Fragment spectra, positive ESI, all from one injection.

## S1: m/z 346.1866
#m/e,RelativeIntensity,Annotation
149.0965,100.00,C10H13O+ (C6H15NO6 lost)
107.0497,37.52,C7H7O+
119.0861,35.30,C9H11+
329.1140,13.71,
150.0999,9.92,
91.0549,8.34,C7H7+
131.0860,7.11,C10H11+
311.1024,6.00,
85.0290,5.72,C4H5O2+
187.1078,5.15,
86.0971,4.30,
293.0922,4.08,
84.0814,3.53,
72.0814,3.36,
Call: Likely formula C16H24O7 ([M+NH4]+, ion C16H28NO7+). Observed at 402 s.
Candidates for C16H24O7 [M+NH4]+, with the chance of each: CC(CO)c1ccc(COC2OC(CO)C(O)C(O)C2O)cc1, p=0.08; 3-Hydroxy-4-isopropylbenzyl alcohol 3-glucoside, CC(C)c1ccc(CO)cc1OC1OC(CO)C(O)C(O)C1O, p=0.03; something else, p=0.89

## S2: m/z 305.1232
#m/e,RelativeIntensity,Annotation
127.0395,100.00,C6H7O3+ (C7H14O5 lost)
81.0342,45.85,C5H5O+
69.0343,37.99,C4H5O+
109.0290,37.70,C6H5O2+ (C7H16O6 lost)
85.0293,29.64,C4H5O2+
99.0448,20.34,C5H7O2+
219.1749,17.44,
87.0083,15.32,C3H3O3+
231.0504,14.09,C9H11O7+ (C4H10O lost)
97.0291,11.98,C5H5O2+
288.1227,8.01,
128.0426,7.76,
107.0495,7.75,C7H7O+ (C6H14O7 lost)
71.0498,7.70,C4H7O+
Call: Ion formula C13H21O8+; adduct and structure open. Observed at 389 s.

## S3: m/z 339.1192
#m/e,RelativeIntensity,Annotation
91.0549,100.00,C7H7+
133.0611,93.85,C4H9N2O3+
88.0400,86.72,C3H6NO2+
177.0552,69.14,C10H9O3+ (C5H10N2O4 lost)
87.0560,52.05,C3H7N2O+
145.0652,39.11,C10H9O+ (C5H10N2O6 lost)
322.0926,38.09,
117.0704,34.06,C9H9+
161.0599,32.64,C10H9O2+ (C5H10N2O5 lost)
145.0289,29.98,C9H5O2+ (C6H14N2O5 lost)
276.0869,27.32,
70.0659,19.89,C4H8N+
74.0245,19.80,C2H4NO2+
293.1133,16.87,
Call: Likely formula C15H18N2O7 ([M+H]+, ion C15H19N2O7+). Observed at 376 s.

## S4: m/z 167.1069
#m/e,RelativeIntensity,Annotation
109.0654,100.00,C7H9O+ (C3H6O lost)
107.0498,71.68,C7H7O+ (C3H8O lost)
93.0705,43.34,C7H9+ (C3H6O2 lost)
107.0861,41.04,C8H11+ (C2H4O2 lost)
79.0550,33.28,C6H7+ (C4H8O2 lost)
121.1017,31.72,C9H13+ (CH2O2 lost)
149.0965,24.95,C10H13O+ (H2O lost)
84.9605,21.45,
121.0650,19.82,C8H9O+ (C2H6O lost)
81.0706,17.96,C6H9+ (C4H6O2 lost)
91.0549,14.93,C7H7+ (C3H8O2 lost)
123.0445,14.16,C7H7O2+ (C3H8 lost)
167.1068,13.13,C10H15O2+ (precursor)
110.0683,12.52,
Call: Ion formula C10H15O2+; adduct and structure open. Observed at 399 s.

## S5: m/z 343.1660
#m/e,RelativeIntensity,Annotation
120.0813,100.00,C8H10N+
237.1238,55.81,C12H17N2O3+ (C7H6O lost)
107.0497,49.29,C7H7O+
121.0847,10.00,
327.2025,9.91,
89.0604,8.63,
163.1121,8.11,C11H15O+ (C8H8N2O3 lost)
238.1271,7.94,
343.1679,5.21,C19H23N2O4+ (precursor)
133.0864,4.53,
108.0530,3.52,
85.0291,2.97,
181.1227,2.37,
103.0548,2.07,
Call: Likely formula C19H22N2O4 ([M+H]+, ion C19H23N2O4+). Class: Carboxylic acids and derivatives. Observed at 394 s.

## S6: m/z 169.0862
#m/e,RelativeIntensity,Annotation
123.0446,100.00,C7H7O2+ (C2H6O lost)
123.0809,72.80,C8H11O+ (CH2O2 lost)
169.0865,37.99,C9H13O3+ (precursor)
95.0862,36.89,C7H11+ (C2H2O3 lost)
152.0708,36.38,
125.0603,28.76,C7H9O2+ (C2H4O lost)
146.9617,22.51,
79.0550,21.51,C6H7+ (C3H6O3 lost)
95.0499,20.95,C6H7O+ (C3H6O2 lost)
97.0655,20.07,C6H9O+ (C3H4O2 lost)
128.9512,16.67,
151.0758,15.54,C9H11O2+ (H2O lost)
81.0707,15.16,C6H9+ (C3H4O3 lost)
67.0551,14.43,C5H7+ (C4H6O3 lost)
Call: Ion formula C9H13O3+; adduct and structure open. Observed at 390 s.

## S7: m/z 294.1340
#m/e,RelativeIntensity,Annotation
150.0778,100.00,C5H12NO4+ (C10H8O lost)
276.1232,36.82,
294.1338,32.18,C15H20NO5+ (precursor)
277.1248,10.76,
216.1026,7.91,C13H14NO2+ (C2H6O3 lost)
134.0968,7.24,C9H12N+ (C6H8O5 lost)
217.1108,6.60,
189.1155,5.30,
88.0400,4.64,C3H6NO2+
235.1085,4.32,
188.1075,2.62,
231.1493,2.33,
248.1295,2.21,
278.1030,2.08,
Call: Ion formula C15H20NO5+; adduct and structure open. Observed at 394 s.

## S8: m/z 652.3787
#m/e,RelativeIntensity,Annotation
652.3807,100.00,C29H50N9O8+ (precursor)
172.0721,65.14,C6H10N3O3+
156.0772,64.40,C6H10N3O2+
86.0971,55.47,C5H12N+
110.0719,37.21,C5H8N3+
127.0508,17.66,C5H7N2O2+
285.1570,16.21,C12H21N4O4+
155.0453,14.59,C6H7N2O3+
269.1612,11.29,
72.0815,9.16,C4H10N+
257.1612,8.40,C11H21N4O3+
70.0658,4.69,C4H8N+
240.1347,4.54,C11H18N3O3+
84.0817,3.60,C5H10N+
Call: Ion formula C29H50N9O8+; adduct and structure open. Observed at 401 s.

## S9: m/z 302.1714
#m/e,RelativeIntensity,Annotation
86.0972,100.00,C5H12N+
189.1240,87.55,C8H17N2O3+ (C5H7NO2 lost)
143.1183,82.81,C7H15N2O+ (C6H9NO4 lost)
70.0660,59.91,C4H8N+
132.1023,43.95,C6H14NO2+ (C7H10N2O3 lost)
114.0556,33.72,C5H8NO2+ (C8H16N2O3 lost)
86.0607,26.78,C4H8NO+
72.0815,22.96,C4H10N+
171.1132,19.89,C8H15N2O2+ (C5H9NO3 lost)
124.0877,19.32,C6H10N3+ (C7H14O5 lost)
85.0656,13.96,C5H9O+
84.0815,13.46,C5H10N+
285.1233,13.09,
107.0497,11.84,C7H7O+ (C6H17N3O4 lost)
Call: Likely formula C13H23N3O5 ([M+H]+, ion C13H24N3O5+). Observed at 391 s.

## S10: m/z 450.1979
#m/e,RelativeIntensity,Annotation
85.0292,100.00,C4H5O2+
145.0499,60.16,C6H9O4+
127.0395,34.11,C6H7O3+
97.0291,26.93,C5H5O2+
163.0605,16.93,C6H11O5+
69.0343,12.24,C4H5O+
109.0290,10.41,C6H5O2+
325.1136,9.86,C12H21O10+ (C7H11NO lost)
61.0293,8.19,C2H5O2+
91.0396,7.96,C3H7O3+
91.0549,5.60,C7H7+
137.0601,5.36,C8H9O2+
81.0342,5.31,C5H5O+
99.0449,5.14,C5H7O2+
Call: Likely formula C19H28O11 ([M+NH4]+, ion C19H32NO11+). Observed at 386 s.

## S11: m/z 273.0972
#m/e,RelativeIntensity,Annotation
137.0601,100.00,C8H9O2+ (C4H8O5 lost)
199.0605,88.28,C9H11O5+ (C3H6O2 lost)
140.0471,74.61,C7H8O3+•
184.0372,68.31,C8H8O5+•
195.0919,48.54,
155.0707,46.73,C8H11O3+ (C4H6O4 lost)
121.0653,32.32,C8H9O+ (C4H8O6 lost)
69.0707,25.24,C5H9+
255.1132,24.07,
93.0705,19.42,C7H9+ (C5H8O7 lost)
123.0446,18.44,C7H7O2+ (C5H10O5 lost)
119.0860,15.93,C9H11+ (C3H6O7 lost)
138.0917,15.75,
95.0499,15.59,C6H7O+ (C6H10O6 lost)
Call: Likely formula C12H16O7 ([M+H]+, ion C12H17O7+). Observed at 394 s.
Candidates for C12H16O7 [M+H]+, with the chance of each: 2,3-dihydroxypropyl 4-hydroxy-3,5-dimethoxybenzoate, COc1cc(C(=O)OCC(O)CO)cc(OC)c1O, p=0.08; COc1cc(C(=O)OC(CO)CO)cc(OC)c1O, p=0.03; something else, p=0.89

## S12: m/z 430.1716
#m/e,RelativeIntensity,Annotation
430.1715,100.00,C19H28NO10+ (precursor)
412.1613,90.23,C19H26NO9+ (H2O lost)
107.0497,39.94,C7H7O+
91.0549,32.74,C7H7+
152.0711,32.74,C8H10NO2+
394.1508,29.83,C19H24NO8+ (2 H2O lost)
86.0608,29.00,C4H8NO+
170.0817,27.08,C8H12NO3+
86.0972,26.15,C5H12N+
188.0923,25.90,C8H14NO4+
413.1676,25.78,
74.0608,24.62,C3H8NO+
72.0817,21.33,C4H10N+
117.0703,17.55,C9H9+
Call: Ion formula C19H28NO10+; adduct and structure open. Observed at 378 s.

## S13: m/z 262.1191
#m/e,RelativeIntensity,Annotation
234.1243,100.00,C12H16N3O2+ (CO lost)
113.0715,27.71,C5H9N2O+ (C8H7NO2 lost)
157.0764,27.42,C10H9N2+ (C3H7NO3 lost)
235.1275,18.52,
175.0872,18.27,C10H11N2O+ (C3H5NO2 lost)
203.0821,17.18,C11H11N2O2+ (C2H5NO lost)
262.1200,16.11,C13H16N3O3+ (precursor)
150.0553,10.31,C8H8NO2+ (C5H8N2O lost)
158.0604,10.24,C10H8NO+ (C3H8N2O2 lost)
128.0712,10.19,C6H10NO2+ (C7H6N2O lost)
130.0656,8.50,C9H8N+ (C4H8N2O3 lost)
221.0926,7.18,C11H13N2O3+ (C2H3N lost)
85.0768,6.12,C4H9N2+ (C9H7NO3 lost)
70.0659,6.00,C4H8N+ (C9H8N2O3 lost)
Call: Likely formula C13H15N3O3 ([M+H]+, ion C13H16N3O3+). Observed at 376 s.

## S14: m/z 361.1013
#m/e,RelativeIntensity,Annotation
361.1004,100.00,C15H18N2NaO7+ (precursor)
199.0870,54.35,C12H11N2O+ (C3H7NaO6 lost)
181.0764,39.26,C12H9N2+ (C3H9NaO7 lost)
84.0815,30.76,C5H10N+
137.0601,29.79,C8H9O2+
183.1020,27.93,C10H15O3+ (C5H3N2NaO4 lost)
155.0430,18.09,C4H8N2NaO3+
85.0292,15.95,C4H5O2+
344.0731,14.59,
165.0912,12.34,C10H13O2+ (C5H5N2NaO5 lost)
133.0652,11.56,C9H9O+
247.0585,10.22,C11H12NaO5+ (C4H6N2O2 lost)
200.0903,8.47,
272.0899,8.28,C13H15NNaO4+ (C2H3NO3 lost)
Call: Likely formula C15H18N2O7 ([M+Na]+, ion C15H18N2NaO7+). Observed at 394 s.

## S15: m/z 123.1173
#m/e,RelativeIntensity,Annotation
81.0706,100.00,C6H9+ (C3H6 lost)
123.1173,70.26,C9H15+ (precursor)
112.0398,32.15,
96.0815,26.07,
96.0451,21.95,
95.0863,18.70,C7H11+ (C2H4 lost)
79.0550,13.89,C6H7+ (C3H8 lost)
67.0551,12.96,C5H7+ (C4H8 lost)
82.0739,9.34,
95.0498,8.39,
82.0660,6.54,
57.0708,4.92,C4H9+ (C5H6 lost)
80.0501,4.51,
68.0504,3.74,
Call: Ion formula C9H15+; adduct and structure open. May be an in-source fragment. Observed at 384 s.

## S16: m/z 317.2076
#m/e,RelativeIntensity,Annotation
84.0815,100.00,C5H10N+
317.2091,79.59,C15H29N2O5+ (precursor)
129.1026,30.49,C6H13N2O+ (C9H16O4 lost)
130.0868,20.40,C6H12NO2+ (C9H17NO3 lost)
137.0598,18.52,C8H9O2+ (C7H20N2O3 lost)
107.0501,17.52,C7H7O+
159.1131,10.72,C7H15N2O2+ (C8H14O3 lost)
121.0650,10.31,C8H9O+ (C7H20N2O4 lost)
97.1019,10.00,C7H13+
147.1130,5.66,C6H15N2O2+ (C9H14O3 lost)
125.0963,3.93,
83.0863,3.77,
87.0447,3.75,
81.0342,3.71,
Call: Likely formula C15H28N2O5 ([M+H]+, ion C15H29N2O5+). Class: Carboxylic acids and derivatives. Observed at 386 s.
Candidates for C15H28N2O5 [M+H]+, with the chance of each: 9-[[(1S)-5-amino-1-carboxypentyl]amino]-9-oxononanoic acid, NCCCCC(NC(=O)CCCCCCCC(=O)O)C(=O)O (in silico), p=0.15; 9-[[(5S)-5-amino-5-carboxypentyl]amino]-9-oxononanoic acid, NC(CCCCNC(=O)CCCCCCCC(=O)O)C(=O)O, p=0.07; something else, p=0.78

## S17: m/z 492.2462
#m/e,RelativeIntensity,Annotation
141.1026,100.00,C7H13N2O+
86.0971,87.94,C5H12N+
300.1713,86.77,C17H22N3O2+ (C6H12N2O5 lost)
159.0920,83.50,C10H11N2+
113.1079,30.27,C6H13N2+
272.1764,26.56,C16H22N3O+
130.0656,24.35,C9H8N+
132.0811,21.48,C9H10N+
492.2469,21.29,C23H34N5O7+ (precursor)
474.2373,17.50,C23H32N5O6+ (H2O lost)
301.1743,16.83,
187.0868,12.61,C11H11N2O+
107.0498,12.12,C7H7O+
387.2032,12.12,
Call: Likely formula C23H33N5O7 ([M+H]+, ion C23H34N5O7+). Class: Polypeptides. Observed at 378 s.
Candidates for C23H33N5O7 [M+H]+, with the chance of each: CCC(C)C(N)C(=O)NC(Cc1c[nH]c2ccccc12)C(=O)NC(CO)C(=O)NC(CO)C(=O)O (in silico), p=0.17; something else, p=0.83

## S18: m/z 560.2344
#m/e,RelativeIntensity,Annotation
183.0658,100.00,C9H11O4+
127.0759,81.69,C7H11O2+
167.0707,73.39,C9H11O3+
155.0705,30.79,C8H11O3+
123.0445,12.85,C7H7O2+
95.0497,10.48,C6H7O+
179.0710,10.29,C10H11O3+
184.0691,10.05,
345.1358,8.73,
147.0448,8.58,C9H7O2+
97.0655,7.91,C6H9O+
86.0972,7.70,
137.0598,7.09,C8H9O2+
315.1222,6.63,
Call: Likely formula C25H34O13 ([M+NH4]+, ion C25H38NO13+). Observed at 383 s.

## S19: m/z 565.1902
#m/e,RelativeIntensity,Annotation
565.1904,100.00,C25H34NaO13+ (precursor)
369.1190,21.62,C17H21O9+ (C8H13NaO4 lost)
85.0292,19.68,C4H5O2+
206.0555,18.79,C9H11NaO4+•
91.0549,17.44,C7H7+
179.0706,15.38,C10H11O3+
403.1365,12.54,
127.0395,12.02,C6H7O3+
351.1057,10.97,C15H20NaO8+
365.1213,9.19,
97.0291,8.45,C5H5O2+
145.0655,7.06,C10H9O+
69.0342,6.74,C4H5O+
145.0502,6.74,C6H9O4+
Call: Likely formula C25H34O13 ([M+Na]+, ion C25H34NaO13+). Another ion of the same compound would help confirm this. Observed at 382 s.

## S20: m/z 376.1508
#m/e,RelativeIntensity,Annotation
124.0874,100.00,C6H10N3+
376.1505,74.17,C18H22N3O6+ (precursor)
137.0603,38.79,C8H9O2+
170.0929,32.91,C7H12N3O2+
107.0499,15.87,C7H7O+
86.0970,13.68,C5H12N+
109.0765,10.32,C6H9N2+
127.0756,9.93,C7H11O2+
330.1452,9.88,
91.0547,8.91,C7H7+
98.0969,8.89,C6H12N+
125.0711,8.81,C6H9N2O+
70.0659,8.38,C4H8N+
110.0720,8.02,C5H8N3+
Call: Likely formula C18H21N3O6 ([M+H]+, ion C18H22N3O6+). Class: Carboxylic acids and derivatives. Observed at 388 s.

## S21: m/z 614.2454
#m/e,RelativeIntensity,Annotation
263.0921,100.00,C14H15O5+
281.1030,65.97,C14H17O6+
70.0658,18.95,
407.2308,16.36,
159.0808,15.33,C11H11O+
204.0778,14.94,
264.0952,14.07,
282.1053,12.70,
187.0759,11.29,C12H11O2+
131.0857,10.54,C10H11+
86.0971,9.92,
217.0868,5.66,C13H13O3+
235.0596,5.13,
213.1239,4.75,
Call: Likely formula C28H36O14 ([M+NH4]+, ion C28H40NO14+). Class: Lignan glycosides. Observed at 391 s.

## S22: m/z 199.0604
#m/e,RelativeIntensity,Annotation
140.0471,100.00,C7H8O3+•
74.0972,59.42,
93.0705,44.90,C7H9+ (C2H2O5 lost)
95.0498,29.69,C6H7O+ (C3H4O4 lost)
155.0706,19.70,C8H11O3+ (CO2 lost)
100.0763,19.06,
123.0445,17.88,C7H7O2+ (C2H4O3 lost)
123.1174,13.49,
141.0504,10.86,
163.0870,9.23,
71.0499,8.80,C4H7O+ (C5H4O4 lost)
181.0991,7.84,
125.0967,6.84,
125.0238,6.74,C6H5O3+ (C3H6O2 lost)
Call: Likely formula C9H10O5 ([M+H]+, ion C9H11O5+). Observed at 394 s.
Candidates for C9H10O5 [M+H]+, with the chance of each: Syringic acid, COc1cc(C(=O)O)cc(OC)c1O, p=0.16; 3-Hydroxy-4,5-dimethoxybenzoic acid, COc1cc(C(=O)O)cc(O)c1OC, p=0.12; something else, p=0.72

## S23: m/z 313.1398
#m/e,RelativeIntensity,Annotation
236.0920,100.00,C12H14NO4+ (C2H7NO2 lost)
278.1026,98.50,
253.1190,81.80,C12H17N2O4+ (C2H4O2 lost)
208.0973,71.48,C11H14NO3+ (C3H7NO3 lost)
260.0928,43.71,C14H14NO4+ (2 H2O + NH3 lost)
164.1073,32.18,C10H14NO+ (C4H7NO5 lost)
250.1077,30.47,C13H16NO4+ (CH5NO2 lost)
235.1088,25.31,C12H15N2O3+ (C2H6O3 lost)
210.1130,25.27,C11H16NO3+ (C3H5NO3 lost)
279.1068,15.15,
237.0960,14.56,
180.1024,12.32,C10H14NO2+ (C4H7NO4 lost)
107.0497,11.73,C7H7O+
277.1192,9.83,C14H17N2O4+ (2 H2O lost)
Call: Ion formula C14H21N2O6+; adduct and structure open. Class: Carboxylic acids and derivatives. Observed at 397 s.

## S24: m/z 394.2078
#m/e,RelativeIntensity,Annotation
197.1177,100.00,C11H17O3+ (C6H15NO6 lost)
137.0601,77.29,C8H9O2+
179.1071,34.45,C11H15O2+
107.0498,17.32,C7H7O+
125.0602,14.59,C7H9O2+
198.1211,11.41,
127.0393,7.28,C6H7O3+
138.0635,6.46,
161.0967,5.61,C11H13O+
162.0375,5.59,
86.0971,5.34,
180.1102,4.24,
81.0706,3.31,
376.1979,3.05,
Call: Ion formula C17H32NO9+; adduct and structure open. Observed at 382 s.

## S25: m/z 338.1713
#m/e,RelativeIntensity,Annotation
107.0497,100.00,C7H7O+
232.1298,83.69,C9H18N3O4+ (C7H6O lost)
152.0709,40.97,C8H10NO2+ (C8H14N2O3 lost)
198.0765,33.64,C9H12NO4+ (C7H12N2O lost)
215.1030,29.08,C9H15N2O4+ (C7H9NO lost)
338.1675,27.66,
322.1399,25.10,
177.0550,24.63,C10H9O3+ (C6H15N3O2 lost)
127.0871,22.83,C6H11N2O+
187.0873,20.85,C11H11N2O+ (C5H13NO4 lost)
87.0560,18.70,C3H7N2O+
173.0926,17.59,C7H13N2O3+ (C9H11NO2 lost)
171.0448,16.75,C11H7O2+ (C5H17N3O3 lost)
188.0828,12.40,C10H10N3O+ (C6H14O4 lost)
Call: Likely formula C16H23N3O5 ([M+H]+, ion C16H24N3O5+). Class: Carboxylic acids and derivatives. Observed at 400 s.

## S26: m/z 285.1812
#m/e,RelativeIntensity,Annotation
182.1181,100.00,C10H16NO2+ (C4H9NO2 lost)
285.1819,93.21,C14H25N2O4+ (precursor)
86.0972,48.44,C5H12N+ (C9H13NO4 lost)
107.0497,18.08,C7H7O+ (C7H18N2O3 lost)
245.1870,17.37,
271.0847,16.21,
126.0918,15.99,C7H12NO+ (C7H13NO3 lost)
183.1216,15.49,
137.0602,10.53,C8H9O2+ (C6H16N2O2 lost)
109.0655,10.12,C7H9O+ (C7H16N2O3 lost)
172.0969,9.63,C8H14NO3+ (C6H11NO lost)
69.0707,9.41,C5H9+
267.1221,9.01,
150.0776,8.24,C5H12NO4+ (C9H13N lost)
Call: Ion formula C14H25N2O4+; adduct and structure open. Observed at 382 s.

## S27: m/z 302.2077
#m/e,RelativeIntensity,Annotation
143.1183,100.00,C7H15N2O+ (C7H13NO3 lost)
72.0816,95.21,C4H10N+
171.1132,57.52,C8H15N2O2+ (C6H13NO2 lost)
86.0971,56.69,C5H12N+
189.1237,39.18,C8H17N2O3+ (C6H11NO lost)
132.1024,27.54,C6H14NO2+ (C8H14N2O2 lost)
195.0918,24.16,
124.0874,20.74,C6H10N3+ (C8H18O4 lost)
114.0555,18.31,C5H8NO2+ (C9H20N2O2 lost)
285.1243,17.63,
86.0607,16.24,C4H8NO+
102.0920,13.42,C5H12NO+
188.1074,11.65,C12H14NO+ (C2H14N2O3 lost)
170.0931,11.13,C7H12N3O2+ (C7H16O2 lost)
Call: Likely formula C14H27N3O4 ([M+H]+, ion C14H28N3O4+). Observed at 389 s.
Candidates for C14H27N3O4 [M+H]+, with the chance of each: Ala-Val-Ile, CCC(C)C(NC(=O)C(NC(=O)C(C)N)C(C)C)C(=O)O, p=0.09; Ala-Val-Leu, CC(C)CC(NC(=O)C(NC(=O)C(C)N)C(C)C)C(=O)O, p=0.09; something else, p=0.82

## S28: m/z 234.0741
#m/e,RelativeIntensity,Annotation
234.0744,100.00,C10H13NNaO4+ (precursor)
216.0636,16.83,C10H11NNaO3+ (H2O lost)
105.0704,7.58,C8H9+ (C2H4NNaO4 lost)
217.0982,4.43,
194.0822,4.06,C10H12NO3+ (HNaO lost)
217.0660,3.93,
100.0764,2.20,C5H10NO+ (C5H3NaO3 lost)
156.1389,2.11,
217.1220,1.64,
174.1500,1.33,
123.0436,1.31,
81.0341,1.18,C5H5O+ (C5H8NNaO3 lost)
93.0703,1.10,C7H9+ (C3H4NNaO4 lost)
188.1081,1.10,
Call: Likely formula C10H13NO4 ([M+Na]+, ion C10H13NNaO4+). Observed at 378 s.

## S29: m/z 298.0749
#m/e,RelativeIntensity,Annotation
169.0322,100.00,C8H9O2S+ (C5H7NO3 lost)
196.0431,67.48,C9H10NO2S+ (C4H6O3 lost)
224.0381,49.34,C10H10NO3S+ (C3H6O2 lost)
178.0326,38.43,C9H8NOS+ (C4H8O4 lost)
298.0753,32.42,C13H16NO5S+ (precursor)
123.0446,29.10,C7H7O2+ (C6H9NO3S lost)
238.0537,25.05,C11H12NO3S+ (C2H4O2 lost)
84.0452,20.84,C4H6NO+
179.0169,15.34,C9H7O2S+ (C4H9NO3 lost)
88.0399,14.34,C3H6NO2+
225.0215,11.49,
130.9389,11.27,
170.0352,11.25,
130.0505,10.64,C5H8NO3+ (C8H8O2S lost)
Call: Ion formula C13H16NO5S+; adduct and structure open. Observed at 392 s.

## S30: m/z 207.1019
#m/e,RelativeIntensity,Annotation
123.0446,100.00,C7H7O2+ (C5H8O lost)
162.0553,55.47,
180.1023,54.98,
151.0757,26.25,C9H11O2+ (C3H4O lost)
207.1008,17.52,C12H15O3+ (precursor)
163.0758,16.35,C10H11O2+ (C2H4O lost)
124.0479,8.65,
131.0496,7.06,C9H7O+ (C3H8O2 lost)
120.0813,6.94,
119.0496,6.31,C8H7O+ (C4H8O2 lost)
147.0444,6.18,C9H7O2+ (C3H8O lost)
91.0549,5.74,C7H7+ (C5H8O3 lost)
148.0757,5.66,
175.0395,5.31,
Call: Ion formula C12H15O3+; adduct and structure open. May be an in-source fragment. Observed at 400 s.

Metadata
Source: Cyrtopodium glutiniferum
Instrument: Q Exactive Plus
Preparation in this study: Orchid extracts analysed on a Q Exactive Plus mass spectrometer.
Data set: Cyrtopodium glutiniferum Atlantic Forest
